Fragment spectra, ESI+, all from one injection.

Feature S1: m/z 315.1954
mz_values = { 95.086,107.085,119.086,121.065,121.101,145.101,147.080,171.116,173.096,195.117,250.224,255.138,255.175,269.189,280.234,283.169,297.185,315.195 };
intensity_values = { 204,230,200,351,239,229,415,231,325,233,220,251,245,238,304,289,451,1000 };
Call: Ion formula C20H27O3+; adduct and structure open. Estimated probability 0.99. It comes off at 590 s.
Annotated peaks: 95.086 C7H11+ | 107.085 C8H11+ | 119.086 C9H11+ | 121.065 C8H9O+ | 121.101 C9H13+ | 145.101 C11H13+ | 147.080 C10H11O+ | 171.116 C13H15+ | 173.096 C12H13O+ | 195.117 C15H15+ | 255.138 C17H19O2+ (C3H8O lost) | 255.175 C18H23O+ (C2H4O2 lost) | 269.189 C19H25O+ (CH2O2 lost) | 283.169 C19H23O2+ (CH4O lost) | 297.185 C20H25O2+ (H2O lost) | 315.195 C20H27O3+ (precursor)

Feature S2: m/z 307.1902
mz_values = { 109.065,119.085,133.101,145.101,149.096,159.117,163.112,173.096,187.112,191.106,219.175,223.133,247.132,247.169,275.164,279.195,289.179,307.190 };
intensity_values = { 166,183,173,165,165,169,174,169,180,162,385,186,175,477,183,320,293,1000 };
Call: Ion formula C18H27O4+; adduct and structure open. Estimated probability 1.00. It comes off at 568 s.
Annotated peaks: 109.065 C7H9O+ | 119.085 C9H11+ | 133.101 C10H13+ | 145.101 C11H13+ | 149.096 C10H13O+ | 159.117 C12H15+ | 163.112 C11H15O+ | 173.096 C12H13O+ | 187.112 C13H15O+ | 191.106 C12H15O2+ | 219.175 C15H23O+ (C3H4O3 lost) | 223.133 C13H19O3+ (C5H8O lost) | 247.132 C15H19O3+ (C3H8O lost) | 247.169 C16H23O2+ (C2H4O2 lost) | 275.164 C17H23O3+ (CH4O lost) | 279.195 C17H27O3+ (CO lost) | 289.179 C18H25O3+ (H2O lost) | 307.190 C18H27O4+ (precursor)

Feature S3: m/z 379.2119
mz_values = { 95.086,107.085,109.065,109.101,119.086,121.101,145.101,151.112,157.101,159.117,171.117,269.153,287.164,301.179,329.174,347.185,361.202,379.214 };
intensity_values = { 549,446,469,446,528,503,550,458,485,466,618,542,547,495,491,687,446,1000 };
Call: Unassigned. It comes off at 581 s.

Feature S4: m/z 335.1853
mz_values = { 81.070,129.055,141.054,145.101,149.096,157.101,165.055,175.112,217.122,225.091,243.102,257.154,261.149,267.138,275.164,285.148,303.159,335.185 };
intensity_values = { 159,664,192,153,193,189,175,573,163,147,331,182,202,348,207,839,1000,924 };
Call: Ion formula C19H27O5+; adduct and structure open. Estimated probability 1.00. It comes off at 582 s.
Annotated peaks: 81.070 C6H9+ | 129.055 C6H9O3+ | 141.054 C7H9O3+ | 145.101 C11H13+ | 149.096 C10H13O+ | 157.101 C12H13+ | 165.055 C9H9O3+ | 175.112 C12H15O+ | 217.122 C14H17O2+ | 257.154 C17H21O2+ (C2H6O3 lost) | 261.149 C16H21O3+ (C3H6O2 lost) | 267.138 C18H19O2+ (CH8O3 lost) | 275.164 C17H23O3+ (C2H4O2 lost) | 285.148 C18H21O3+ (CH6O2 lost) | 303.159 C18H23O4+ (CH4O lost) | 335.185 C19H27O5+ (precursor)

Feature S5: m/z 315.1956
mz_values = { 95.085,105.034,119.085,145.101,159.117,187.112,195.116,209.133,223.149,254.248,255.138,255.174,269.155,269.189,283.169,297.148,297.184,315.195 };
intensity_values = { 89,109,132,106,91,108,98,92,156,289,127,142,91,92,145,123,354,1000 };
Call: Ion formula C20H27O3+; adduct and structure open. Estimated probability 0.99. It comes off at 567 s.
Annotated peaks: 95.085 C7H11+ | 105.034 C7H5O+ | 119.085 C9H11+ | 145.101 C11H13+ | 159.117 C12H15+ | 187.112 C13H15O+ | 195.116 C15H15+ | 209.133 C16H17+ | 255.138 C17H19O2+ (C3H8O lost) | 255.174 C18H23O+ (C2H4O2 lost) | 269.155 C18H21O2+ (C2H6O lost) | 269.189 C19H25O+ (CH2O2 lost) | 283.169 C19H23O2+ (CH4O lost) | 297.184 C20H25O2+ (H2O lost) | 315.195 C20H27O3+ (precursor)

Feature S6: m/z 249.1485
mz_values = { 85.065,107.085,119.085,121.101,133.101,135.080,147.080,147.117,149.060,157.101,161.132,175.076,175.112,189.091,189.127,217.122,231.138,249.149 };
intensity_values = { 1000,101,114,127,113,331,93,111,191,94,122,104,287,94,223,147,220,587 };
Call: Ion formula C15H21O3+; adduct and structure open. Estimated probability 1.00. It comes off at 586 s.
Annotated peaks: 85.065 C5H9O+ | 107.085 C8H11+ | 119.085 C9H11+ | 121.101 C9H13+ | 133.101 C10H13+ | 135.080 C9H11O+ | 147.080 C10H11O+ | 147.117 C11H15+ | 149.060 C9H9O2+ | 157.101 C12H13+ (C3H8O3 lost) | 161.132 C12H17+ (C3H4O3 lost) | 175.076 C11H11O2+ (C4H10O lost) | 175.112 C12H15O+ (C3H6O2 lost) | 189.091 C12H13O2+ (C3H8O lost) | 189.127 C13H17O+ (C2H4O2 lost) | 217.122 C14H17O2+ (CH4O lost) | 231.138 C15H19O2+ (H2O lost) | 249.149 C15H21O3+ (precursor)

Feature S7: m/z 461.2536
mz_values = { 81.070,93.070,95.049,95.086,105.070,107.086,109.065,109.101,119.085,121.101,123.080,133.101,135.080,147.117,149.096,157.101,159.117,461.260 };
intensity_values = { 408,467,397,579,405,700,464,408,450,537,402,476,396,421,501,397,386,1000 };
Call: No annotation. It comes off at 591 s.

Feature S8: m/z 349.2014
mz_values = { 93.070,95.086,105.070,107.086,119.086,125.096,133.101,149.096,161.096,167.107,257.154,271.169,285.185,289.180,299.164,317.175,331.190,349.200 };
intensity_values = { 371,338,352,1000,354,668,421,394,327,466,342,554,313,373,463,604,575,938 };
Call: Ion formula C20H29O5+; adduct and structure open. Estimated probability 1.00. It comes off at 572 s.
Annotated peaks: 93.070 C7H9+ | 95.086 C7H11+ | 105.070 C8H9+ | 107.086 C8H11+ | 119.086 C9H11+ | 125.096 C8H13O+ | 133.101 C10H13+ | 149.096 C10H13O+ | 161.096 C11H13O+ | 167.107 C10H15O2+ | 257.154 C17H21O2+ (C3H8O3 lost) | 271.169 C18H23O2+ (C2H6O3 lost) | 285.185 C19H25O2+ (CH2O2 + H2O lost) | 289.180 C18H25O3+ (C2H4O2 lost) | 299.164 C19H23O3+ (CH6O2 lost) | 317.175 C19H25O4+ (CH4O lost) | 331.190 C20H27O4+ (H2O lost) | 349.200 C20H29O5+ (precursor)

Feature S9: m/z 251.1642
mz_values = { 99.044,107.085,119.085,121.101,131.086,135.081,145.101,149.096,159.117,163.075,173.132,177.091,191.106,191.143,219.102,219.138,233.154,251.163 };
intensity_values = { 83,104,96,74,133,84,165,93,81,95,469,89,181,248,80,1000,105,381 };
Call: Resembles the [M+H]+ spectrum of Methyl jasmonate (CCC=CCC1C(=O)CCC1CC(=O)OC, m/z 225.1485); the precursor differs by +C2H2. So [M+H]+ of C15H22O3. Suggests C2H2 more (two carbons and a double bond). The scaffold is a hypothesis. It comes off at 577 s.
Annotated peaks: 107.085 C8H11+ | 119.085 C9H11+ | 121.101 C9H13+ | 131.086 C10H11+ | 135.081 C9H11O+ | 145.101 C11H13+ | 149.096 C10H13O+ | 159.117 C12H15+ (C3H8O3 lost) | 163.075 C10H11O2+ (C5H12O lost) | 173.132 C13H17+ (C2H6O3 lost) | 177.091 C11H13O2+ (C4H10O lost) | 191.106 C12H15O2+ (C3H8O lost) | 191.143 C13H19O+ (C2H4O2 lost) | 219.138 C14H19O2+ (CH4O lost) | 233.154 C15H21O2+ (H2O lost) | 251.163 C15H23O3+ (precursor)

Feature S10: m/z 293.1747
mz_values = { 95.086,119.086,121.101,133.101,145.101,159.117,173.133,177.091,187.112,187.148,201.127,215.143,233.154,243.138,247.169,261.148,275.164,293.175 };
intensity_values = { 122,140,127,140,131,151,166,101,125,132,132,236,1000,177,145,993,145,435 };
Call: Ion formula C17H25O4+; adduct and structure open. Estimated probability 1.00. It comes off at 571 s.
Annotated peaks: 95.086 C7H11+ | 119.086 C9H11+ | 121.101 C9H13+ | 133.101 C10H13+ | 145.101 C11H13+ | 159.117 C12H15+ | 173.133 C13H17+ | 177.091 C11H13O2+ | 187.112 C13H15O+ | 187.148 C14H19+ | 201.127 C14H17O+ (C3H8O3 lost) | 215.143 C15H19O+ (C2H6O3 lost) | 233.154 C15H21O2+ (C2H4O2 lost) | 243.138 C16H19O2+ (CH6O2 lost) | 247.169 C16H23O2+ (CH2O2 lost) | 261.148 C16H21O3+ (CH4O lost) | 275.164 C17H23O3+ (H2O lost) | 293.175 C17H25O4+ (precursor)

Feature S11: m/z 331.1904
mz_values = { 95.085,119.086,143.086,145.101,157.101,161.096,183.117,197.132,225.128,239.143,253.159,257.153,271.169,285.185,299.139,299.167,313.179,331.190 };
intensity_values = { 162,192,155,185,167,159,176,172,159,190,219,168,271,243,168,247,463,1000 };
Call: Ion formula C20H27O4+; adduct and structure open. Estimated probability 1.00. It comes off at 585 s.
Annotated peaks: 95.085 C7H11+ | 119.086 C9H11+ | 143.086 C11H11+ | 145.101 C11H13+ | 157.101 C12H13+ | 161.096 C11H13O+ | 183.117 C14H15+ | 197.132 C15H17+ | 225.128 C16H17O+ | 239.143 C17H19O+ (C3H8O3 lost) | 253.159 C18H21O+ (C2H6O3 lost) | 257.153 C17H21O2+ (C3H6O2 lost) | 271.169 C18H23O2+ (C2H4O2 lost) | 285.185 C19H25O2+ (CH2O2 lost) | 313.179 C20H25O3+ (H2O lost) | 331.190 C20H27O4+ (precursor)

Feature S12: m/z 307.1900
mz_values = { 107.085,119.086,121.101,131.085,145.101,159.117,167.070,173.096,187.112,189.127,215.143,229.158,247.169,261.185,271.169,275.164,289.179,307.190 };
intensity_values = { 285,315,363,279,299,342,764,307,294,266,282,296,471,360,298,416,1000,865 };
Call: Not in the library, but it fragments like parthenolide (C=C1C(=O)OC2C1CCC(C)=CCCC1(C)OC21) offset by +58.0419 = +C3H6O. Formula C18H26O4, [M+H]+. The link is tentative. It comes off at 578 s.
Annotated peaks: 107.085 C8H11+ | 119.086 C9H11+ | 121.101 C9H13+ | 131.085 C10H11+ | 145.101 C11H13+ | 159.117 C12H15+ | 173.096 C12H13O+ | 187.112 C13H15O+ | 189.127 C13H17O+ | 215.143 C15H19O+ (C3H8O3 lost) | 229.158 C16H21O+ (C2H6O3 lost) | 247.169 C16H23O2+ (C2H4O2 lost) | 261.185 C17H25O2+ (CH2O2 lost) | 271.169 C18H23O2+ (2 H2O lost) | 289.179 C18H25O3+ (H2O lost) | 307.190 C18H27O4+ (precursor)

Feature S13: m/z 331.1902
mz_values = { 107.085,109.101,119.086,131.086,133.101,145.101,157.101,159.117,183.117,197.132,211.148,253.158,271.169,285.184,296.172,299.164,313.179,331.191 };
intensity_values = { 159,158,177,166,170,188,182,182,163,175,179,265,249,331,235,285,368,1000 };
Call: Ion formula C20H27O4+; adduct and structure open. Estimated probability 0.99. It comes off at 579 s.
Annotated peaks: 107.085 C8H11+ | 109.101 C8H13+ | 119.086 C9H11+ | 131.086 C10H11+ | 133.101 C10H13+ | 145.101 C11H13+ | 157.101 C12H13+ | 159.117 C12H15+ | 183.117 C14H15+ | 197.132 C15H17+ | 211.148 C16H19+ | 253.158 C18H21O+ (C2H6O3 lost) | 271.169 C18H23O2+ (C2H4O2 lost) | 285.184 C19H25O2+ (CH2O2 lost) | 299.164 C19H23O3+ (CH4O lost) | 313.179 C20H25O3+ (H2O lost) | 331.191 C20H27O4+ (precursor)

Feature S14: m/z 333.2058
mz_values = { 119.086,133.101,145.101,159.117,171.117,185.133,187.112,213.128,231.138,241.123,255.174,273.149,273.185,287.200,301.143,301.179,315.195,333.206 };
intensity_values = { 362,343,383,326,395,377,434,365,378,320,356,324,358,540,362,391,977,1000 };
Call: Ion formula C20H29O4+; adduct and structure open. Estimated probability 0.99. It comes off at 585 s.
Annotated peaks: 119.086 C9H11+ | 133.101 C10H13+ | 145.101 C11H13+ | 159.117 C12H15+ | 171.117 C13H15+ | 185.133 C14H17+ | 187.112 C13H15O+ | 213.128 C15H17O+ | 231.138 C15H19O2+ | 255.174 C18H23O+ (C2H6O3 lost) | 273.149 C17H21O3+ (C3H8O lost) | 273.185 C18H25O2+ (C2H4O2 lost) | 287.200 C19H27O2+ (CH2O2 lost) | 301.179 C19H25O3+ (CH4O lost) | 315.195 C20H27O3+ (H2O lost) | 333.206 C20H29O4+ (precursor)

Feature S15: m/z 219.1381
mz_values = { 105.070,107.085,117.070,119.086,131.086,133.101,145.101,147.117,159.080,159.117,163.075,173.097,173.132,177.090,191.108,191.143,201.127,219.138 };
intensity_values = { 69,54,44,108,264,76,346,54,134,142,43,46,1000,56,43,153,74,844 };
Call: Ion formula C14H19O2+; adduct and structure open. Estimated probability 1.00. It comes off at 575 s.
Annotated peaks: 105.070 C8H9+ | 107.085 C8H11+ | 117.070 C9H9+ | 119.086 C9H11+ | 131.086 C10H11+ (C4H8O2 lost) | 133.101 C10H13+ (C4H6O2 lost) | 145.101 C11H13+ (C3H6O2 lost) | 147.117 C11H15+ (C3H4O2 lost) | 159.080 C11H11O+ (C3H8O lost) | 159.117 C12H15+ (C2H4O2 lost) | 163.075 C10H11O2+ (C4H8 lost) | 173.132 C13H17+ (CH2O2 lost) | 177.090 C11H13O2+ (C3H6 lost) | 191.108 C12H15O2+ (C2H4 lost) | 191.143 C13H19O+ (CO lost) | 201.127 C14H17O+ (H2O lost) | 219.138 C14H19O2+ (precursor)

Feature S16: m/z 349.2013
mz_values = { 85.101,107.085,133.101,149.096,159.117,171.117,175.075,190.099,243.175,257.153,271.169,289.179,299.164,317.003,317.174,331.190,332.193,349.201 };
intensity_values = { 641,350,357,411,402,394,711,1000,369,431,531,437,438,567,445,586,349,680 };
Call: Ion formula C20H29O5+; adduct and structure open. Estimated probability 0.99. It comes off at 577 s.
Annotated peaks: 85.101 C6H13+ | 107.085 C8H11+ | 133.101 C10H13+ | 149.096 C10H13O+ | 159.117 C12H15+ | 171.117 C13H15+ | 175.075 C11H11O2+ | 190.099 C12H14O2+• | 243.175 C17H23O+ | 257.153 C17H21O2+ (C3H8O3 lost) | 271.169 C18H23O2+ (C2H6O3 lost) | 289.179 C18H25O3+ (C2H4O2 lost) | 299.164 C19H23O3+ (CH6O2 lost) | 317.174 C19H25O4+ (CH4O lost) | 331.190 C20H27O4+ (H2O lost) | 349.201 C20H29O5+ (precursor)

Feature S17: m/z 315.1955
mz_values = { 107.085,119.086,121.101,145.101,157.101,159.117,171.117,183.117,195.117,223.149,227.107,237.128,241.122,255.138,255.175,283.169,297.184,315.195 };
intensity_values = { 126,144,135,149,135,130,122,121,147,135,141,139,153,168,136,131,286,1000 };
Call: Ion formula C20H27O3+; adduct and structure open. Estimated probability 1.00. It comes off at 580 s.
Annotated peaks: 107.085 C8H11+ | 119.086 C9H11+ | 121.101 C9H13+ | 145.101 C11H13+ | 157.101 C12H13+ | 159.117 C12H15+ | 171.117 C13H15+ | 183.117 C14H15+ | 195.117 C15H15+ | 223.149 C17H19+ (C3H8O3 lost) | 227.107 C15H15O2+ (C5H12O lost) | 237.128 C17H17O+ (C3H10O2 lost) | 241.122 C16H17O2+ (C4H10O lost) | 255.138 C17H19O2+ (C3H8O lost) | 255.175 C18H23O+ (C2H4O2 lost) | 283.169 C19H23O2+ (CH4O lost) | 297.184 C20H25O2+ (H2O lost) | 315.195 C20H27O3+ (precursor)

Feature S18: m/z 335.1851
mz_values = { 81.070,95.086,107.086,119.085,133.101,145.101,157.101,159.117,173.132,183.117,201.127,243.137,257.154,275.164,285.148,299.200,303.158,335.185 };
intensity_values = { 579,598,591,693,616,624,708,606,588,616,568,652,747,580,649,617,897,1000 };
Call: Ion formula C19H27O5+; adduct and structure open. Estimated probability 0.99. It comes off at 576 s.
Annotated peaks: 81.070 C6H9+ | 95.086 C7H11+ | 107.086 C8H11+ | 119.085 C9H11+ | 133.101 C10H13+ | 145.101 C11H13+ | 157.101 C12H13+ | 159.117 C12H15+ | 173.132 C13H17+ | 183.117 C14H15+ | 201.127 C14H17O+ | 243.137 C16H19O2+ (C3H8O3 lost) | 257.154 C17H21O2+ (C2H6O3 lost) | 275.164 C17H23O3+ (C2H4O2 lost) | 285.148 C18H21O3+ (CH6O2 lost) | 303.158 C18H23O4+ (CH4O lost) | 335.185 C19H27O5+ (precursor)

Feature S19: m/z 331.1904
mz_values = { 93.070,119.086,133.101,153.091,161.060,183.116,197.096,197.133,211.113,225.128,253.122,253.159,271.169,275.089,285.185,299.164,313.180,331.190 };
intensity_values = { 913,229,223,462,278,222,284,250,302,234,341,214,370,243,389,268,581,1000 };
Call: Ion formula C20H27O4+; adduct and structure open. Estimated probability 1.00. It comes off at 573 s.
Annotated peaks: 93.070 C7H9+ | 119.086 C9H11+ | 133.101 C10H13+ | 153.091 C9H13O2+ | 161.060 C10H9O2+ | 183.116 C14H15+ | 197.096 C14H13O+ | 197.133 C15H17+ | 211.113 C15H15O+ | 225.128 C16H17O+ | 253.122 C17H17O2+ (C3H10O2 lost) | 253.159 C18H21O+ (C2H6O3 lost) | 271.169 C18H23O2+ (C2H4O2 lost) | 285.185 C19H25O2+ (CH2O2 lost) | 299.164 C19H23O3+ (CH4O lost) | 313.180 C20H25O3+ (H2O lost) | 331.190 C20H27O4+ (precursor)

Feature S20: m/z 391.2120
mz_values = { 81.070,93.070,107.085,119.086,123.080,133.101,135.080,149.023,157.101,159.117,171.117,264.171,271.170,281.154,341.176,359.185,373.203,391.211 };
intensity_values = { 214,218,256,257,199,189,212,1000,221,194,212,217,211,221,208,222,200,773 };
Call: Ion formula C22H31O6+; adduct and structure open. Estimated probability 0.99. It comes off at 569 s.
Annotated peaks: 81.070 C6H9+ | 93.070 C7H9+ | 107.085 C8H11+ | 119.086 C9H11+ | 123.080 C8H11O+ | 133.101 C10H13+ | 135.080 C9H11O+ | 149.023 C8H5O3+ | 157.101 C12H13+ | 159.117 C12H15+ | 171.117 C13H15+ | 264.171 C16H24O3+• | 271.170 C18H23O2+ | 281.154 C19H21O2+ | 341.176 C21H25O4+ (CH6O2 lost) | 359.185 C21H27O5+ (CH4O lost) | 373.203 C22H29O5+ (H2O lost) | 391.211 C22H31O6+ (precursor)

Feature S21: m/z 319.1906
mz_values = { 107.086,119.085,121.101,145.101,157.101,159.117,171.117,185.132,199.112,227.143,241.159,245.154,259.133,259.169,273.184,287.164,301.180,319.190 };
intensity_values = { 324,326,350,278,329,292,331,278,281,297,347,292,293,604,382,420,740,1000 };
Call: Ion formula C19H27O4+; adduct and structure open. Estimated probability 1.00. It comes off at 573 s.
Annotated peaks: 107.086 C8H11+ | 119.085 C9H11+ | 121.101 C9H13+ | 145.101 C11H13+ | 157.101 C12H13+ | 159.117 C12H15+ | 171.117 C13H15+ | 185.132 C14H17+ | 199.112 C14H15O+ | 227.143 C16H19O+ (C3H8O3 lost) | 241.159 C17H21O+ (C2H6O3 lost) | 245.154 C16H21O2+ (C3H6O2 lost) | 259.133 C16H19O3+ (C3H8O lost) | 259.169 C17H23O2+ (C2H4O2 lost) | 273.184 C18H25O2+ (CH2O2 lost) | 287.164 C18H23O3+ (CH4O lost) | 301.180 C19H25O3+ (H2O lost) | 319.190 C19H27O4+ (precursor)

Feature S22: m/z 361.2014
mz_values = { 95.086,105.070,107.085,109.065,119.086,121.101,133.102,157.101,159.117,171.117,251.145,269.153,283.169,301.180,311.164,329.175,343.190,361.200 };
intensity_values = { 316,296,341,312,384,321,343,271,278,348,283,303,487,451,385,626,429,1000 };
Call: Ion formula C21H29O5+; adduct and structure open. Estimated probability 1.00. It comes off at 573 s.
Annotated peaks: 95.086 C7H11+ | 105.070 C8H9+ | 107.085 C8H11+ | 109.065 C7H9O+ | 119.086 C9H11+ | 121.101 C9H13+ | 133.102 C10H13+ | 157.101 C12H13+ | 159.117 C12H15+ | 171.117 C13H15+ | 269.153 C18H21O2+ (C3H8O3 lost) | 283.169 C19H23O2+ (C2H6O3 lost) | 301.180 C19H25O3+ (C2H4O2 lost) | 311.164 C20H23O3+ (CH6O2 lost) | 329.175 C20H25O4+ (CH4O lost) | 343.190 C21H27O4+ (H2O lost) | 361.200 C21H29O5+ (precursor)

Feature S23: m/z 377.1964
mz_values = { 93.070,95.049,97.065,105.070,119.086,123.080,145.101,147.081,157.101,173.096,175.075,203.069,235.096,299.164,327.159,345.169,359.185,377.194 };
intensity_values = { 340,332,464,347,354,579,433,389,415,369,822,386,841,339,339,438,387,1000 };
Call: Ion formula C21H29O6+; adduct and structure open. Estimated probability 1.00. It comes off at 575 s.
Annotated peaks: 93.070 C7H9+ | 95.049 C6H7O+ | 97.065 C6H9O+ | 105.070 C8H9+ | 119.086 C9H11+ | 123.080 C8H11O+ | 145.101 C11H13+ | 147.081 C10H11O+ | 157.101 C12H13+ | 173.096 C12H13O+ | 175.075 C11H11O2+ | 203.069 C12H11O3+ | 235.096 C13H15O4+ | 299.164 C19H23O3+ (C2H6O3 lost) | 327.159 C20H23O4+ (CH6O2 lost) | 345.169 C20H25O5+ (CH4O lost) | 359.185 C21H27O5+ (H2O lost) | 377.194 C21H29O6+ (precursor)

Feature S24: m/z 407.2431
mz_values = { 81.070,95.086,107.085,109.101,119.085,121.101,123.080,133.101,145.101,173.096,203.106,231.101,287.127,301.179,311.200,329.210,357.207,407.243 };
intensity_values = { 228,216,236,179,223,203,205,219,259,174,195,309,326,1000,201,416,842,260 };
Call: Likely formula C23H34O6 ([M+H]+, ion C23H35O6+). Estimated probability 0.88. It comes off at 585 s.
Annotated peaks: 81.070 C6H9+ | 95.086 C7H11+ | 107.085 C8H11+ | 109.101 C8H13+ | 119.085 C9H11+ | 121.101 C9H13+ | 123.080 C8H11O+ | 133.101 C10H13+ | 145.101 C11H13+ | 173.096 C12H13O+ | 203.106 C13H15O2+ | 231.101 C14H15O3+ | 301.179 C19H25O3+ | 311.200 C21H27O2+ (C2H8O4 lost) | 329.210 C21H29O3+ (C2H6O3 lost) | 357.207 C22H29O4+ (CH6O2 lost) | 407.243 C23H35O6+ (precursor)

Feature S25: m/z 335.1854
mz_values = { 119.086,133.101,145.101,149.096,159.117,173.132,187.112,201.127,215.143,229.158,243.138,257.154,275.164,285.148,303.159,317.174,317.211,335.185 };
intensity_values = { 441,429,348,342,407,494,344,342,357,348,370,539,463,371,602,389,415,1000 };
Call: Ion formula C19H27O5+; adduct and structure open. Estimated probability 1.00. It comes off at 567 s.
Annotated peaks: 119.086 C9H11+ | 133.101 C10H13+ | 145.101 C11H13+ | 149.096 C10H13O+ | 159.117 C12H15+ | 173.132 C13H17+ | 187.112 C13H15O+ | 201.127 C14H17O+ | 215.143 C15H19O+ | 229.158 C16H21O+ | 243.138 C16H19O2+ (C3H8O3 lost) | 257.154 C17H21O2+ (C2H6O3 lost) | 275.164 C17H23O3+ (C2H4O2 lost) | 285.148 C18H21O3+ (CH6O2 lost) | 303.159 C18H23O4+ (CH4O lost) | 317.174 C19H25O4+ (H2O lost) | 335.185 C19H27O5+ (precursor)

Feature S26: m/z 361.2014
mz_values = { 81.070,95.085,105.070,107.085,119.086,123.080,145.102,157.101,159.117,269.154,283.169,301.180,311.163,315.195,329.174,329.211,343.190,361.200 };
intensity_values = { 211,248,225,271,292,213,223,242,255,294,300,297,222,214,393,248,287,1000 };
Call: Ion formula C21H29O5+; adduct and structure open. Estimated probability 1.00. It comes off at 587 s.
Annotated peaks: 81.070 C6H9+ | 95.085 C7H11+ | 105.070 C8H9+ | 107.085 C8H11+ | 119.086 C9H11+ | 123.080 C8H11O+ | 145.102 C11H13+ | 157.101 C12H13+ | 159.117 C12H15+ | 269.154 C18H21O2+ (C3H8O3 lost) | 283.169 C19H23O2+ (C2H6O3 lost) | 301.180 C19H25O3+ (C2H4O2 lost) | 311.163 C20H23O3+ (CH6O2 lost) | 315.195 C20H27O3+ (CH2O2 lost) | 329.174 C20H25O4+ (CH4O lost) | 343.190 C21H27O4+ (H2O lost) | 361.200 C21H29O5+ (precursor)

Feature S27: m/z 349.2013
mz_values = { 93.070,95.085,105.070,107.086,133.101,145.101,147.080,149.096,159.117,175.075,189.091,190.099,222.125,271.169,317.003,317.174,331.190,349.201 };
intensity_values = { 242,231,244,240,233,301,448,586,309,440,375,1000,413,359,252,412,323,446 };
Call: Ion formula C20H29O5+; adduct and structure open. Estimated probability 0.99. It comes off at 587 s.
Annotated peaks: 93.070 C7H9+ | 95.085 C7H11+ | 105.070 C8H9+ | 107.086 C8H11+ | 133.101 C10H13+ | 145.101 C11H13+ | 147.080 C10H11O+ | 149.096 C10H13O+ | 159.117 C12H15+ | 175.075 C11H11O2+ | 189.091 C12H13O2+ | 190.099 C12H14O2+• | 222.125 C13H18O3+• | 271.169 C18H23O2+ (C2H6O3 lost) | 317.174 C19H25O4+ (CH4O lost) | 331.190 C20H27O4+ (H2O lost) | 349.201 C20H29O5+ (precursor)

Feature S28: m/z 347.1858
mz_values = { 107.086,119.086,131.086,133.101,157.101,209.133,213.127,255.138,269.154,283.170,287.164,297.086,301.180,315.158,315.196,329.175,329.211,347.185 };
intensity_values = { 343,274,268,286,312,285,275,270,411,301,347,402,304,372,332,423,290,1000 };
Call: Ion formula C20H27O5+; adduct and structure open. Estimated probability 1.00. It comes off at 573 s.
Candidates for C20H26O5 [M+H]+, with the chance of each: gibberellin A4 methyl ester, C=C1CC23CC1CCC2C12CCC(O)C(C)(C(=O)O1)C2C3C(=O)OC: 19% | COC12CCC3(C)C(CCC4C5(C)CCCC43OC5=O)(C1)C(=O)C2=O: 6% | gibberellin A20 methyl ester, C=C1CC23CC1(O)CCC2C12CCCC(C)(C(=O)O1)C2C3C(=O)OC: 3% | other: 72%
Annotated peaks: 107.086 C8H11+ | 119.086 C9H11+ | 131.086 C10H11+ | 133.101 C10H13+ | 157.101 C12H13+ | 209.133 C16H17+ | 213.127 C15H17O+ | 255.138 C17H19O2+ (C3H8O3 lost) | 269.154 C18H21O2+ (C2H6O3 lost) | 283.170 C19H23O2+ (CH2O2 + H2O lost) | 287.164 C18H23O3+ (C2H4O2 lost) | 301.180 C19H25O3+ (CH2O2 lost) | 315.158 C19H23O4+ (CH4O lost) | 329.175 C20H25O4+ (H2O lost) | 347.185 C20H27O5+ (precursor)

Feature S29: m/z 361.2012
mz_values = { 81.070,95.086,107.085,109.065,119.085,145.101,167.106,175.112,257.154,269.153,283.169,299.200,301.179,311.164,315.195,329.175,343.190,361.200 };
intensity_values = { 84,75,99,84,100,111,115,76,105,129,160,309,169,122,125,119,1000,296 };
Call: Ion formula C21H29O5+; adduct and structure open. Estimated probability 1.00. It comes off at 579 s.
Annotated peaks: 81.070 C6H9+ | 95.086 C7H11+ | 107.085 C8H11+ | 109.065 C7H9O+ | 119.085 C9H11+ | 145.101 C11H13+ | 167.106 C10H15O2+ | 175.112 C12H15O+ | 257.154 C17H21O2+ | 269.153 C18H21O2+ (C3H8O3 lost) | 283.169 C19H23O2+ (C2H6O3 lost) | 299.200 C20H27O2+ (CH2O3 lost) | 301.179 C19H25O3+ (C2H4O2 lost) | 311.164 C20H23O3+ (CH6O2 lost) | 315.195 C20H27O3+ (CH2O2 lost) | 329.175 C20H25O4+ (CH4O lost) | 343.190 C21H27O4+ (H2O lost) | 361.200 C21H29O5+ (precursor)

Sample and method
Source given for the study: environmental samples
Acquired on: Q Exactive
Study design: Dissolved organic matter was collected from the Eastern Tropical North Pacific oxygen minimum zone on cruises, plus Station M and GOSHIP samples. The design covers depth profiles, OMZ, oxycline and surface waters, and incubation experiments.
Extract: solid phase extraction (PPL), methanol
Method: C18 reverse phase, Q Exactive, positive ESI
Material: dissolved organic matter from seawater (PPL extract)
Study: Lab ETNP 2017 and 2018
Accession: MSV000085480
